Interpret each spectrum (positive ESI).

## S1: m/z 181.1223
79.0544, 110 C6H7+ (C5H10O2 lost)
81.0701, 163 C6H9+ (C5H8O2 lost)
93.0700, 316 C7H9+ (C4H8O2 lost)
95.0856, 479 C7H11+ (C4H6O2 lost)
107.0492, 151 C7H7O+ (C4H10O lost)
107.0856, 945 C8H11+ (C3H6O2 lost)
109.1013, 98 C8H13+ (C3H4O2 lost)
119.0857, 122 C9H11+ (C2H6O2 lost)
121.0648, 176 C8H9O+ (C3H8O lost)
121.1012, 591 C9H13+ (C2H4O2 lost)
123.0805, 190 C8H11O+ (C3H6O lost)
125.0597, 182 C7H9O2+ (C4H8 lost)
135.1169, 1945 C10H15+ (CH2O2 lost)
137.1325, 86 C10H17+ (CO2 lost)
139.0754, 357 C8H11O2+ (C3H6 lost)
145.1013, 490 C11H13+ (2 H2O lost)
153.1276, 120 C10H17O+ (CO lost)
163.1119, 1587 C11H15O+ (H2O lost)
181.1223, 10000 C11H17O2+ (precursor)
Which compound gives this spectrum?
Level 2: Dihydroactinidiolide | C11H16O2 | [M+H]+ | C1=C2C(C)(C)CCCC2(C)OC1=O. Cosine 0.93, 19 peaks. Retention 7.8 min.

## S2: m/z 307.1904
83.0494, 1007 C5H7O+
95.0857, 2571 C7H11+
107.0856, 870 C8H11+
109.0650, 759 C7H9O+ (C11H18O3 lost)
111.0805, 954 C7H11O+ (C11H16O3 lost)
119.0855, 898 C9H11+ (C9H16O4 lost)
123.0805, 910 C8H11O+ (C10H16O3 lost)
133.1015, 873 C10H13+ (C8H14O4 lost)
137.0963, 773 C9H13O+ (C9H14O3 lost)
145.1011, 989 C11H13+ (C7H14O4 lost)
147.0806, 845 C10H11O+ (C8H16O3 lost)
155.0702, 831 C8H11O3+ (C10H16O lost)
161.0961, 777 C11H13O+ (C7H14O3 lost)
163.0753, 839 C10H11O2+ (C8H16O2 lost)
165.0913, 855 C10H13O2+ (C8H14O2 lost)
171.1169, 764 C13H15+ (C5H12O4 lost)
173.0965, 1098 C12H13O+ (C6H14O3 lost)
173.1322, 778 C13H17+ (C5H10O4 lost)
189.1274, 1570 C13H17O+ (C5H10O3 lost)
191.1066, 1144 C12H15O2+ (C6H12O2 lost)
195.1020, 1210 C11H15O3+ (C7H12O lost)
201.1278, 767 C14H17O+ (C4H10O3 lost)
219.1381, 995 C14H19O2+ (C4H8O2 lost)
229.1228, 947 C15H17O2+ (C3H10O2 lost)
229.1590, 1046 C16H21O+ (C2H6O3 lost)
231.1383, 1688 C15H19O2+ (C3H8O2 lost)
243.1386, 791 C16H19O2+ (C2H8O2 lost)
243.1748, 911 C17H23O+ (CH2O2 + H2O lost)
247.1698, 1375 C16H23O2+ (C2H4O2 lost)
249.1486, 1530 C15H21O3+ (C3H6O lost)
271.1694, 1851 C18H23O2+ (2 H2O lost)
275.1281, 1179
275.1640, 992 C17H23O3+ (CH4O lost)
289.1445, 987
289.1796, 5703 C18H25O3+ (H2O lost)
307.1905, 10000 C18H27O4+ (precursor)
Identity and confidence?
Composition C18H27O4+; not identified further. (p = 1.00). Retention 7.8 min.

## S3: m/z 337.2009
93.0700, 462 C7H9+
95.0492, 507 C6H7O+
97.0285, 2583 C5H5O2+
105.0699, 458 C8H9+
107.0856, 542 C8H11+
109.0649, 536 C7H9O+
109.1012, 727 C8H13+
119.0858, 574 C9H11+
121.1011, 494 C9H13+
123.0804, 671 C8H11O+
129.0549, 662 C6H9O3+
131.0858, 484 C10H11+
133.1012, 620 C10H13+
135.0806, 545 C9H11O+
149.0963, 494 C10H13O+ (C9H16O4 lost)
151.0755, 3223 C9H11O2+ (C10H18O3 lost)
153.0913, 475 C9H13O2+ (C10H16O3 lost)
161.0961, 688 C11H13O+ (C8H16O4 lost)
171.1169, 555 C13H15+ (C6H14O5 lost)
173.0965, 625 C12H13O+ (C7H16O4 lost)
173.1326, 566 C13H17+ (C6H12O5 lost)
175.1115, 701 C12H15O+ (C7H14O4 lost)
189.1275, 1039 C13H17O+ (C6H12O4 lost)
207.1383, 1550 C13H19O2+ (C6H10O3 lost)
213.1277, 534
217.1231, 634 C14H17O2+ (C5H12O3 lost)
231.1013, 474
235.1331, 8760 C14H19O3+ (C5H10O2 lost)
259.1331, 652 C16H19O3+ (C3H10O2 lost)
287.1645, 550 C18H23O3+ (CH6O2 lost)
301.1799, 572 C19H25O3+ (2 H2O lost)
305.1379, 581
305.1750, 1123 C18H25O4+ (CH4O lost)
319.1537, 744
319.1903, 937 C19H27O4+ (H2O lost)
337.2009, 10000 C19H29O5+ (precursor)
What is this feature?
Composition C19H29O5+; not identified further. (p = 1.00). Retention 7.8 min.

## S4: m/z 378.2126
83.0494, 988 C5H7O+
97.0649, 597 C6H9O+
101.0599, 1077 C5H9O2+
111.0442, 6792 C6H7O2+
115.0755, 1985 C6H11O2+
129.0547, 3320 C6H9O3+
143.0704, 7339 C7H11O3+
147.0652, 998 C6H11O4+
161.0811, 6333 C7H13O4+
183.1020, 1350 C10H15O3+ (C7H17NO5 lost)
201.1122, 3323 C10H17O4+ (C7H15NO4 lost)
215.1281, 10000 C11H19O4+ (C6H13NO4 lost)
233.1382, 533 C11H21O5+ (C6H11NO3 lost)
315.1594, 569
343.1541, 566
343.1896, 616
361.1661, 1196
361.2001, 610
Annotation?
Likely formula C17H28O8 ([M+NH4]+, ion C17H32NO8+). (p = 0.99). Retention 7.9 min.
Structure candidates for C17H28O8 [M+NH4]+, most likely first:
7% COC(=O)CCCCC(=O)OCCCCOC(=O)CCCCC(=O)O (in silico)
4% O=C(O)CCCCCC(=O)OCCCCOC(=O)CCCCC(=O)O (in silico)
89% something else

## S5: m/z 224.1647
150.0914, 358 C9H12NO+ (C4H10O lost)
152.1071, 489 C9H14NO+ (C4H8O lost)
163.0994, 404
164.1072, 2632 C10H14NO+ (C3H8O lost)
178.1226, 497 C11H16NO+ (C2H6O lost)
206.1542, 7520 C13H20NO+ (H2O lost)
224.1647, 10000 C13H22NO2+ (precursor)
What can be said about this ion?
Likely formula C13H21NO2 ([M+H]+, ion C13H22NO2+). (p = 0.86). Retention 7.9 min.

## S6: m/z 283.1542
81.0701, 416 C6H9+
83.0494, 468 C5H7O+
83.0857, 1495 C6H11+
85.0286, 1929 C4H5O2+ (C11H18O3 lost)
101.0598, 2280 C5H9O2+ (C10H14O3 lost)
107.0857, 4705 C8H11+ (C7H12O5 lost)
111.0806, 413 C7H11O+ (C8H12O4 lost)
121.1013, 640 C9H13+ (C6H10O5 lost)
125.0962, 10000 C8H13O+ (C7H10O4 lost)
129.0547, 3008 C6H9O3+ (C9H14O2 lost)
137.0962, 738 C9H13O+ (C6H10O4 lost)
139.0754, 1420 C8H11O2+ (C7H12O3 lost)
139.1118, 898 C9H15O+ (C6H8O4 lost)
141.0547, 2502 C7H9O3+ (C8H14O2 lost)
145.1013, 1476 C11H13+ (C4H10O5 lost)
149.0599, 2773 C9H9O2+ (C6H14O3 lost)
163.0754, 908 C10H11O2+ (C5H12O3 lost)
163.1120, 481 C11H15O+ (C4H8O4 lost)
165.0912, 733 C10H13O2+ (C5H10O3 lost)
181.1225, 4121 C11H17O2+ (C4H6O3 lost)
187.1119, 1175 C13H15O+ (C2H8O4 lost)
205.1225, 5205 C13H17O2+ (C2H6O3 lost)
223.1331, 8564 C13H19O3+ (C2H4O2 lost)
233.1176, 2554 C14H17O3+ (CH6O2 lost)
251.1282, 760 C14H19O4+ (CH4O lost)
265.1440, 455 C15H21O4+ (H2O lost)
265.1801, 402
Which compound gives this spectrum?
Composition C15H23O5+; not identified further. (p = 1.00). Retention 7.9 min.

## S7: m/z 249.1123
79.0545, 1128 C6H7+ (C8H10O4 lost)
81.0702, 1908 C6H9+ (C8H8O4 lost)
95.0493, 1625 C6H7O+ (C8H10O3 lost)
95.0856, 1871 C7H11+ (C7H6O4 lost)
97.0650, 1534 C6H9O+ (C8H8O3 lost)
99.0442, 10000 C5H7O2+ (C9H10O2 lost)
105.0700, 1295 C8H9+ (C6H8O4 lost)
107.0855, 1100 C8H11+ (C6H6O4 lost)
109.0649, 7515 C7H9O+ (C7H8O3 lost)
119.0856, 1307 C9H11+ (C5H6O4 lost)
125.0598, 1833 C7H9O2+ (C7H8O2 lost)
127.0391, 3914 C6H7O3+ (C8H10O lost)
127.0755, 2383 C7H11O2+ (C7H6O2 lost)
133.1013, 1273 C10H13+ (C4H4O4 lost)
137.0599, 4478 C8H9O2+ (C6H8O2 lost)
143.0857, 1111 C11H11+ (C3H6O4 lost)
145.1013, 1107 C11H13+ (C3H4O4 lost)
147.0805, 1036 C10H11O+ (C4H6O3 lost)
147.1169, 1479 C11H15+ (C3H2O4 lost)
151.0756, 5171 C9H11O2+ (C5H6O2 lost)
153.0549, 3301 C8H9O3+ (C6H8O lost)
157.1014, 3704 C12H13+ (C2H4O4 lost)
159.1172, 1760 C12H15+ (C2H2O4 lost)
161.0962, 1583 C11H13O+ (C3H4O3 lost)
175.0756, 1300 C11H11O2+ (C3H6O2 lost)
175.1119, 7124 C12H15O+ (C2H2O3 lost)
185.0962, 2588 C13H13O+ (CH2O2 + H2O lost)
189.0911, 2693 C12H13O2+ (C2H4O2 lost)
189.1273, 1688
203.1068, 5786 C13H15O2+ (CH2O2 lost)
203.1424, 1049
213.0913, 2191 C14H13O2+ (2 H2O lost)
221.1176, 1191 C13H17O3+ (CO lost)
231.1020, 6572 C14H15O3+ (H2O lost)
231.1375, 2130
249.1123, 3386 C14H17O4+ (precursor)
Identity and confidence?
Composition C14H17O4+; not identified further. (p = 1.00). Retention 7.9 min.

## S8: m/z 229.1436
81.0701, 1223 C6H9+ (C6H12O4 lost)
82.0734, 489
83.0857, 795 C6H11+ (C6H10O4 lost)
84.0891, 455
91.0543, 486 C7H7+ (C5H14O4 lost)
93.0700, 1053 C7H9+ (C5H12O4 lost)
95.0856, 2571 C7H11+ (C5H10O4 lost)
96.0889, 1515
97.0649, 1266 C6H9O+ (C6H12O3 lost)
97.1013, 439 C7H13+ (C5H8O4 lost)
105.0700, 634 C8H9+ (C4H12O4 lost)
107.0856, 1344 C8H11+ (C4H10O4 lost)
109.0649, 751 C7H9O+ (C5H12O3 lost)
109.1013, 2703 C8H13+ (C4H8O4 lost)
110.1046, 1010
119.0857, 757 C9H11+ (C3H10O4 lost)
123.1169, 2009 C9H15+ (C3H6O4 lost)
127.0754, 413 C7H11O2+ (C5H10O2 lost)
133.1013, 3882 C10H13+ (C2H8O4 lost)
134.1046, 457
151.1119, 3862 C10H15O+ (C2H6O3 lost)
155.0703, 812 C8H11O3+ (C4H10O lost)
157.0862, 994 C8H13O3+ (C4H8O lost)
161.0963, 1658 C11H13O+ (CH8O3 lost)
169.1224, 1361 C10H17O2+ (C2H4O2 lost)
175.1482, 897
176.1517, 1971
179.1068, 1256 C11H15O2+ (CH6O2 lost)
193.1225, 1089 C12H17O2+ (2 H2O lost)
194.1622, 846
211.1331, 10000 C12H19O3+ (H2O lost)
212.0656, 439
215.1280, 884 C11H19O4+ (CH2 lost)
229.1431, 1520 C12H21O4+ (precursor)
Best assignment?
Likely formula C12H20O4 ([M+H]+, ion C12H21O4+). (p = 0.94). Retention 7.9 min.

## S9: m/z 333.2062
81.0701, 1962 C6H9+
95.0857, 1960 C7H11+
99.0442, 2365 C5H7O2+
105.0701, 1924 C8H9+
107.0858, 3246 C8H11+
109.0650, 2418 C7H9O+
119.0857, 2897 C9H11+
121.1015, 1982 C9H13+
133.1013, 1937 C10H13+
135.0805, 3392 C9H11O+ (C11H18O3 lost)
143.0856, 1921 C11H11+ (C9H18O4 lost)
145.1014, 2827 C11H13+ (C9H16O4 lost)
149.0960, 2176 C10H13O+ (C10H16O3 lost)
157.1017, 3146 C12H13+ (C8H16O4 lost)
159.1169, 2441 C12H15+ (C8H14O4 lost)
161.0959, 1985 C11H13O+ (C9H16O3 lost)
171.1170, 2216 C13H15+ (C7H14O4 lost)
173.0968, 2345 C12H13O+ (C8H16O3 lost)
175.1115, 2067 C12H15O+ (C8H14O3 lost)
183.1174, 1913 C14H15+ (C6H14O4 lost)
185.0970, 2056 C13H13O+ (C7H16O3 lost)
227.1436, 2193 C16H19O+ (C4H10O3 lost)
241.1587, 2944 C17H21O+ (C3H8O3 lost)
255.1380, 2140 C17H19O2+ (C3H10O2 lost)
255.1755, 2647 C18H23O+ (C2H6O3 lost)
265.1599, 2280 C19H21O+ (CH8O3 lost)
269.1540, 3852 C18H21O2+ (C2H8O2 lost)
273.1492, 1899 C17H21O3+ (C3H8O lost)
273.1851, 2796 C18H25O2+ (C2H4O2 lost)
283.1692, 7443 C19H23O2+ (CH6O2 lost)
287.1648, 10000 C18H23O3+ (C2H6O lost)
297.1850, 1833 C20H25O2+ (2 H2O lost)
301.1799, 9348 C19H25O3+ (CH4O lost)
315.1587, 4417
315.1956, 3998 C20H27O3+ (H2O lost)
333.2065, 6816 C20H29O4+ (precursor)
What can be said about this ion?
Composition C20H29O4+; not identified further. (p = 1.00). Retention 7.9 min.

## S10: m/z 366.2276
81.0702, 1193 C6H9+
95.0858, 1422 C7H11+
105.0701, 1530 C8H9+
107.0854, 1340 C8H11+
121.1015, 1311 C9H13+
159.1168, 1614 C12H15+
171.1169, 1498 C13H15+ (C7H17NO5 lost)
173.0963, 1287 C12H13O+ (C8H19NO4 lost)
173.1324, 1250 C13H17+ (C7H15NO5 lost)
183.1174, 1345 C14H15+ (C6H17NO5 lost)
185.1326, 1200 C14H17+ (C6H15NO5 lost)
201.1284, 1227 C14H17O+ (C6H15NO4 lost)
227.1430, 1497
229.1231, 1732
239.1801, 1345 C18H23+ (C2H9NO5 lost)
243.1386, 2039
257.1196, 1205
257.1527, 1504
267.1747, 1312 C19H23O+ (CH9NO4 lost)
271.1353, 1874
271.1661, 1746
275.1641, 1324 C17H23O3+ (C3H9NO2 lost)
285.1490, 2776 C18H21O3+ (C2H11NO2 lost)
285.1852, 4753 C19H25O2+ (CH7NO3 lost)
289.1439, 1803 C17H21O4+ (C3H11NO lost)
299.1273, 1292
303.1594, 4150 C18H23O4+ (C2H9NO lost)
303.1957, 2942 C19H27O3+ (CH5NO2 lost)
313.1436, 1798
313.1801, 4985 C20H25O3+ (2 H2O + NH3 lost)
317.1382, 2554
317.1749, 1179 C19H25O4+ (CH7NO lost)
331.1538, 5664
331.1909, 10000 C20H27O4+ (H2O + NH3 lost)
349.1642, 8467
349.2015, 6836 C20H29O5+ (NH3 lost)
Identity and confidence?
Likely formula C20H28O5 ([M+NH4]+, ion C20H32NO5+). (p = 0.97). Retention 7.9 min.

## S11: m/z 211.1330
79.0546, 481 C6H7+ (C6H12O3 lost)
81.0702, 1597 C6H9+ (C6H10O3 lost)
83.0858, 1171 C6H11+ (C6H8O3 lost)
91.0543, 1030 C7H7+ (C5H12O3 lost)
93.0700, 1185 C7H9+ (C5H10O3 lost)
95.0857, 3167 C7H11+ (C5H8O3 lost)
97.0650, 863 C6H9O+ (C6H10O2 lost)
97.1014, 711 C7H13+ (C5H6O3 lost)
105.0700, 1038 C8H9+ (C4H10O3 lost)
107.0857, 1368 C8H11+ (C4H8O3 lost)
109.0649, 523 C7H9O+ (C5H10O2 lost)
109.1013, 2139 C8H13+ (C4H6O3 lost)
111.0806, 855 C7H11O+ (C5H8O2 lost)
119.0857, 3252 C9H11+ (C3H8O3 lost)
121.1012, 791 C9H13+ (C3H6O3 lost)
123.0805, 1844 C8H11O+ (C4H8O2 lost)
123.1170, 676 C9H15+ (C3H4O3 lost)
125.0964, 571 C8H13O+ (C4H6O2 lost)
133.1013, 2155 C10H13+ (C2H6O3 lost)
135.0807, 727 C9H11O+ (C3H8O2 lost)
135.1172, 430 C10H15+ (C2H4O3 lost)
137.0962, 1339 C9H13O+ (C3H6O2 lost)
147.0807, 931 C10H11O+ (C2H8O2 lost)
147.1169, 717 C11H15+ (CH2O2 + H2O lost)
149.1328, 422 C11H17+ (CH2O3 lost)
151.0756, 4165 C9H11O2+ (C3H8O lost)
151.1120, 2455 C10H15O+ (C2H4O2 lost)
153.0910, 886 C9H13O2+ (C3H6O lost)
161.0964, 470 C11H13O+ (CH6O2 lost)
165.0912, 2362 C10H13O2+ (C2H6O lost)
166.0990, 10000 C10H14O2+•
175.1483, 2107
179.1068, 5840 C11H15O2+ (CH4O lost)
193.1227, 557 C12H17O2+ (H2O lost)
193.1590, 1085
211.1330, 7832 C12H19O3+ (precursor)
Best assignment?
Composition C12H19O3+; not identified further. (p = 1.00). Retention 7.9 min.

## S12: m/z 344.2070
79.0546, 1188 C6H7+
81.0701, 995 C6H9+
85.0652, 811 C5H9O+
91.0545, 846 C7H7+
93.0700, 918 C7H9+
95.0856, 885 C7H11+
99.0442, 796 C5H7O2+
105.0700, 2189 C8H9+
107.0856, 5947 C8H11+
109.0649, 2084 C7H9O+
119.0858, 1283 C9H11+
121.1014, 2223 C9H13+
123.0805, 960 C8H11O+
129.0908, 739 C7H13O2+
131.0857, 6421 C10H11+
133.1011, 798 C10H13+
135.0804, 1785 C9H11O+
149.0963, 10000 C10H13O+ (C7H17NO5 lost)
165.0910, 1580 C10H13O2+ (C7H17NO4 lost)
167.1068, 6689 C10H15O2+ (C7H15NO4 lost)
169.0497, 2396 C8H9O4+ (C9H21NO2 lost)
177.0915, 800 C11H13O2+ (C6H17NO4 lost)
179.1069, 2656 C11H15O2+ (C6H15NO4 lost)
207.1018, 4207
225.1124, 2903 C12H17O4+ (C5H13NO2 lost)
231.1390, 987 C15H19O2+ (C2H11NO4 lost)
249.1488, 4636 C15H21O3+ (C2H9NO3 lost)
259.1329, 841 C16H19O3+ (CH11NO3 lost)
277.0083, 2013
277.1437, 2913 C16H21O4+ (CH9NO2 lost)
281.1751, 742 C16H25O4+ (CH5NO2 lost)
291.1958, 897
295.0193, 4053
295.1543, 2296 C16H23O5+ (CH7NO lost)
309.1697, 2935 C17H25O5+ (H2O + NH3 lost)
309.2059, 773
Best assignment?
Likely formula C17H26O6 ([M+NH4]+, ion C17H30NO6+). (p = 0.99). Retention 7.9 min.

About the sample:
Source given for the study: Ocean Environmental Samples
Mass spectrometer: Q Exactive
Method: Q Exactive LC-MS
Data set: 220420 PlumesBlooms EnvMetabOrbi
